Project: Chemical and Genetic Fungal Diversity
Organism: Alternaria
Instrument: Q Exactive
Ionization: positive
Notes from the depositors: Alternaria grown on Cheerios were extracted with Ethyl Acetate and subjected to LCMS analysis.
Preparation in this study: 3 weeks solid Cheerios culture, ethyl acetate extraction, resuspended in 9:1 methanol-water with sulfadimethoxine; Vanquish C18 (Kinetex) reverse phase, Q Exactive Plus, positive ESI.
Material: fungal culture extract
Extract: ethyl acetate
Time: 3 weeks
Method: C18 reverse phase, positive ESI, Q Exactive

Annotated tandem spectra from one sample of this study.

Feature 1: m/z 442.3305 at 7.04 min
442.333,"26" "precursor"
424.322,"35" "C28H42NO2+ (H2O lost)"
354.242,"16" "C23H32NO2+ (C5H12O lost)"
220.169,"18" "C14H22NO+"
208.133,"72" "C12H18NO2+"
166.086,"100" "C9H12NO2+"
138.091,"39" "C8H12NO+"
123.117,"39" "C9H15+"
121.101,"22" "C9H13+"
109.101,"20" "C8H13+"
107.085,"27" "C8H11+"
95.085,"34" "C7H11+"
81.070,"18" "C6H9+"
69.033,"33" "C4H5O+"
Best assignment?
Ion C28H44NO3+, likely [M+H]+ of C28H43NO3; structure open. Estimated probability 0.76.

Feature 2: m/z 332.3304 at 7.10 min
332.330,"100" "precursor"
318.065,"3"
315.078,"4"
309.070,"4"
305.093,"4"
304.049,"41"
303.040,"3"
287.083,"7"
277.026,"3"
258.044,"2"
240.268,"23" "C16H34N+ (C7H8 lost)"
221.000,"5"
91.054,"42" "C7H7+"
58.065,"15" "C3H8N+"
What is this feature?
The ion is C23H42N+. Likely class: Benzene and substituted derivatives. Estimated probability 1.00.

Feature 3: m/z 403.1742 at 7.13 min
403.173,"23" "precursor"
385.163,"5" "C22H25O6+ (H2O lost)"
371.148,"11" "C21H23O6+ (CH4O lost)"
327.158,"22" "C20H23O4+ (C2H4O3 lost)"
289.106,"9" "C16H17O5+ (C6H10O2 lost)"
272.099,"10"
271.096,"100" "C16H15O4+ (C6H12O3 lost)"
261.111,"4" "C15H17O4+ (C7H10O3 lost)"
261.075,"4" "C14H13O5+ (C8H14O2 lost)"
179.033,"5" "C9H7O4+"
175.111,"5" "C12H15O+"
111.080,"9" "C7H11O+"
83.049,"12" "C5H7O+"
55.054,"5" "C4H7+"
Annotation?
Ion C22H27O7+, likely [M+H]+ of C22H26O7; structure open. Estimated probability 0.93.
Chance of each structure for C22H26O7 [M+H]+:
CCC(C)(O)CC(=O)OC(CC=C(C)C)C1=CC(=O)c2c(O)ccc(O)c2C1=O (0.19)
CCC(COC(CC=C(C)C)C1=CC(=O)c2c(O)ccc(O)c2C1=O)OC(C)=O (0.08)
something else (0.73)

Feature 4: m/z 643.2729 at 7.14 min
583.253,"48" "C32H39O10+ (C2H4O2 lost)"
553.242,"37" "C31H37O9+ (C3H6O3 lost)"
441.153,"30" "C24H25O8+"
381.132,"89" "C22H21O6+"
365.137,"34" "C22H21O5+"
363.121,"90" "C22H19O5+"
353.137,"35" "C21H21O5+"
335.127,"49" "C21H19O4+"
305.139,"30" "C17H21O5+"
285.075,"63" "C16H13O5+"
245.117,"100" "C15H17O3+"
113.096,"29" "C7H13O+"
85.065,"33" "C5H9O+"
69.070,"27" "C5H9+"
What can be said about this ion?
The ion is C34H43O12+. Estimated probability 0.95.
Chance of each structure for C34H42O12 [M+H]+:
didehydrocochliodone A, CC(=O)OC1(C)C(=O)C(C2=C3CC4(CCCC(C)O4)OCC3C(=O)C(C)(OC(C)=O)C2=O)=C2CC3(CCCC(C)O3)OCC2C1=O (0.42)
something else (0.58)

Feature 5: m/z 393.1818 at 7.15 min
393.182,"97" "precursor"
375.171,"17" "C22H28ClO3+ (H2O lost)"
348.180,"8"
347.176,"62" "C21H28ClO2+ (CH2O2 lost)"
333.161,"4" "C20H26ClO2+ (C2H4O2 lost)"
323.112,"7"
322.109,"11"
292.117,"11"
291.114,"100" "C17H20ClO2+ (C5H10O2 lost)"
290.106,"4"
276.090,"4"
227.142,"6" "C16H19O+ (C6H11ClO3 lost)"
182.117,"4"
57.070,"18" "C4H9+"
Identity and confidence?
Ion C22H30ClO4+, likely [M+H]+ of C22H29ClO4; structure open. Estimated probability 0.92.

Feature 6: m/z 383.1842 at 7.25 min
383.185,"100" "precursor"
365.170,"16"
351.157,"11" "C22H23O4+ (CH4O lost)"
339.194,"34" "C22H27O3+ (CO2 lost)"
323.162,"9" "C21H23O3+ (C2H4O2 lost)"
313.179,"36" "C20H25O3+ (C3H2O2 lost)"
300.131,"11"
299.127,"88" "C18H19O4+ (C5H8O lost)"
291.096,"9"
283.132,"27" "C18H19O3+ (C5H8O2 lost)"
271.132,"11" "C17H19O3+ (C6H8O2 lost)"
255.137,"51" "C17H19O2+ (C6H8O3 lost)"
224.164,"12"
111.080,"11" "C7H11O+"
What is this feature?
The ion is C23H27O5+. Estimated probability 0.99.

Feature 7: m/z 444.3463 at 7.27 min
426.337,"100" "C28H44NO2+ (H2O lost)"
408.326,"66" "C28H42NO+ (2 H2O lost)"
341.174,"40"
312.232,"28" "C21H30NO+ (C7H16O2 lost)"
272.201,"54" "C18H26NO+ (C10H20O2 lost)"
220.169,"38" "C14H22NO+"
194.117,"34" "C11H16NO2+"
166.086,"27" "C9H12NO2+"
163.148,"69" "C12H19+"
138.091,"62" "C8H12NO+"
123.117,"52" "C9H15+"
121.101,"36" "C9H13+"
107.085,"47" "C8H11+"
95.085,"26" "C7H11+"
Annotation?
The ion is C28H46NO3+. Estimated probability 0.99.

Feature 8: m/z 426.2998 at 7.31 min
426.299,"100" "precursor"
408.287,"68" "C27H38NO2+ (H2O lost)"
390.278,"21" "C27H36NO+ (2 H2O lost)"
220.169,"34" "C14H22NO+"
161.132,"22" "C12H17+"
133.101,"21" "C10H13+"
121.101,"24" "C9H13+"
119.085,"23" "C9H11+"
107.085,"28" "C8H11+"
95.085,"24" "C7H11+"
83.085,"30" "C6H11+"
81.070,"27" "C6H9+"
72.081,"31" "C4H10N+"
69.070,"83" "C5H9+"
What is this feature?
The ion is C27H40NO3+. Estimated probability 0.97.

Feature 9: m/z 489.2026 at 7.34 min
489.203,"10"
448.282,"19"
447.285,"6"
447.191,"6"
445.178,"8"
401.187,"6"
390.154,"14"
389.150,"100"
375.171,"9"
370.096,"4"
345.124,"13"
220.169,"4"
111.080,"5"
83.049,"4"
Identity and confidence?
No annotation.

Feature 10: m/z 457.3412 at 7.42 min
423.308,"21"
422.304,"100" "C28H40NO2+ (H2O + NH3 lost)"
404.294,"9" "C28H38NO+ (2 H2O + NH3 lost)"
395.313,"8"
394.309,"35" "C27H40NO+ (CH5NO2 lost)"
221.173,"7"
220.169,"34" "C14H22NO+"
203.143,"48" "C14H19O+"
166.086,"13" "C9H12NO2+"
161.132,"7" "C12H17+"
147.117,"7" "C11H15+"
133.101,"6" "C10H13+"
119.085,"9" "C9H11+"
86.096,"13" "C5H12N+"
Which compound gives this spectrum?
Ion C28H45N2O3+, likely [M+NH4]+ of C28H41NO3; structure open. Estimated probability 0.99.

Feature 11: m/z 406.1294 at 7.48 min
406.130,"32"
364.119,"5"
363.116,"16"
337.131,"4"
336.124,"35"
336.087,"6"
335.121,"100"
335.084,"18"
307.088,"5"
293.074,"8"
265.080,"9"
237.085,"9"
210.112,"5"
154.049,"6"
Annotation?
No annotation.

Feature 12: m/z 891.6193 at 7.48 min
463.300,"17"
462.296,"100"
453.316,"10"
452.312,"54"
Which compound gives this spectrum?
No confident match or formula.

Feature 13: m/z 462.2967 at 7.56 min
462.297,"100" "precursor"
445.290,"8"
444.286,"42" "C28H39NNaO2+ (H2O lost)"
422.305,"2" "C28H40NO2+ (HNaO lost)"
407.086,"1"
387.135,"6"
338.172,"1"
323.197,"1"
319.109,"1"
303.078,"2"
292.086,"1"
263.083,"4"
207.021,"1"
188.068,"4" "C9H11NNaO2+"
Which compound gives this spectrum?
The ion is C28H41NNaO3+. Another ion of the same compound would help confirm this. Estimated probability 0.97.

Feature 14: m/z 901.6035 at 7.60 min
503.323,"3"
463.300,"16"
462.297,"100" "C28H41NNaO3+"
445.289,"5"
444.286,"30" "C28H39NNaO2+"
Annotation?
Ion C56H82N2NaO6+, likely [2M+Na]+ of C28H41NO3; structure open. Another ion of the same compound would help confirm this. Estimated probability 0.91.

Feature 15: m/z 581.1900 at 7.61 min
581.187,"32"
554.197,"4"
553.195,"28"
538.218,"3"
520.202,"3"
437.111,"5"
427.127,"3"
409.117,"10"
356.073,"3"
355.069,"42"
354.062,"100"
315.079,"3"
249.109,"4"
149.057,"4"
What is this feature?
No confident match or formula.

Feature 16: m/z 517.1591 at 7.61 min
485.130,"16"
477.296,"4"
442.146,"14"
441.143,"100" "C23H27ClNaO5+ (C2H4O3 lost)"
409.116,"9" "C22H23ClNaO4+ (C3H8O4 lost)"
407.145,"5"
399.135,"8" "C23H24ClO4+ (C2H7NaO4 lost)"
381.122,"7" "C21H23ClNaO3+ (C4H8O5 lost)"
359.140,"8" "C21H24ClO3+ (C4H7NaO5 lost)"
333.065,"9"
303.077,"5" "C17H16ClO3+"
133.101,"7" "C10H13+"
111.080,"3"
69.034,"6" "C4H5O+"
What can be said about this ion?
Ion C25H31ClNaO8+, likely [M+Na]+ of C25H31ClO8; structure open. Estimated probability 0.99.

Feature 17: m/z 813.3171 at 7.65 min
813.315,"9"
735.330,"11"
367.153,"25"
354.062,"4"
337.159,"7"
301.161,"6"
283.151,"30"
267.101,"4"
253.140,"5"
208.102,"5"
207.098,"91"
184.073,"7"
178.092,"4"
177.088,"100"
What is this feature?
Unknown.

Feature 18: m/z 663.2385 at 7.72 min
663.239,"100" "precursor"
604.222,"11"
603.219,"49" "C32H36NaO10+ (C2H4O2 lost)"
575.224,"10" "C31H36NaO9+ (C3H4O3 lost)"
561.208,"12"
549.172,"9" "C28H30NaO10+ (C6H10O2 lost)"
543.198,"15"
525.187,"6" "C30H30NaO7+ (C4H10O5 lost)"
489.151,"32" "C26H26NaO8+ (C8H14O4 lost)"
461.154,"7"
447.141,"6"
429.129,"12" "C24H22NaO6+"
407.148,"7" "C24H23O6+"
137.057,"6" "C6H10NaO2+"
Identity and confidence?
Ion C34H40NaO12+, likely [M+Na]+ of C34H40O12; structure open. Estimated probability 1.00.
Chance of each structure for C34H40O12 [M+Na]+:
Cochliodone J, CC(=O)OC1(C)C(=O)C2=C(CC3(CCCC(C)O3)OC2)C(=C2C(=O)C(C)(OC(C)=O)C(=O)C3=C2CC2(CCCC(C)O2)OC3)C1=O (0.30)
something else (0.70)

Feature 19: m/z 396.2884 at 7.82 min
396.289,"100" "precursor"
378.278,"52" "C26H36NO+ (H2O lost)"
356.060,"11"
355.069,"24"
279.210,"12" "C21H27+ (C5H11NO2 lost)"
206.154,"68" "C13H20NO+ (C13H18O lost)"
173.132,"10" "C13H17+"
163.148,"17" "C12H19+"
107.085,"9" "C8H11+"
83.085,"18" "C6H11+"
81.070,"13" "C6H9+"
72.081,"21" "C4H10N+"
69.070,"55" "C5H9+"
57.070,"12" "C4H9+"
What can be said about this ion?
The ion is C26H38NO2+. Estimated probability 0.90.

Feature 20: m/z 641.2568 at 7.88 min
521.215,"82" "C30H33O8+ (C4H8O4 lost)"
503.205,"81" "C30H31O7+ (C4H10O5 lost)"
493.220,"35" "C29H33O7+ (C5H8O5 lost)"
475.210,"47" "C29H31O6+ (C5H10O6 lost)"
461.198,"33"
407.147,"100" "C24H23O6+"
389.137,"71" "C24H21O5+"
379.154,"37" "C23H23O5+"
365.138,"44" "C22H21O5+"
361.143,"42" "C23H21O4+"
347.126,"32" "C22H19O4+"
293.080,"68" "C18H13O4+"
85.065,"79" "C5H9O+"
69.070,"70" "C5H9+"
Identity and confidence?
Ion C34H41O12+, likely [M+H]+ of C34H40O12; structure open. Estimated probability 0.91.
Chance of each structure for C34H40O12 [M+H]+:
Cochliodone J, CC(=O)OC1(C)C(=O)C2=C(CC3(CCCC(C)O3)OC2)C(=C2C(=O)C(C)(OC(C)=O)C(=O)C3=C2CC2(CCCC(C)O2)OC3)C1=O (0.35)
CC(=O)OC1(C)C(=O)C2=COC(CCCC(C)O)=CC2=C(C2=C3CC4(CCCC(C)O4)OC=C3C(O)C(C)(OC(C)=O)C2=O)C1=O (in silico) (0.03)
something else (0.62)
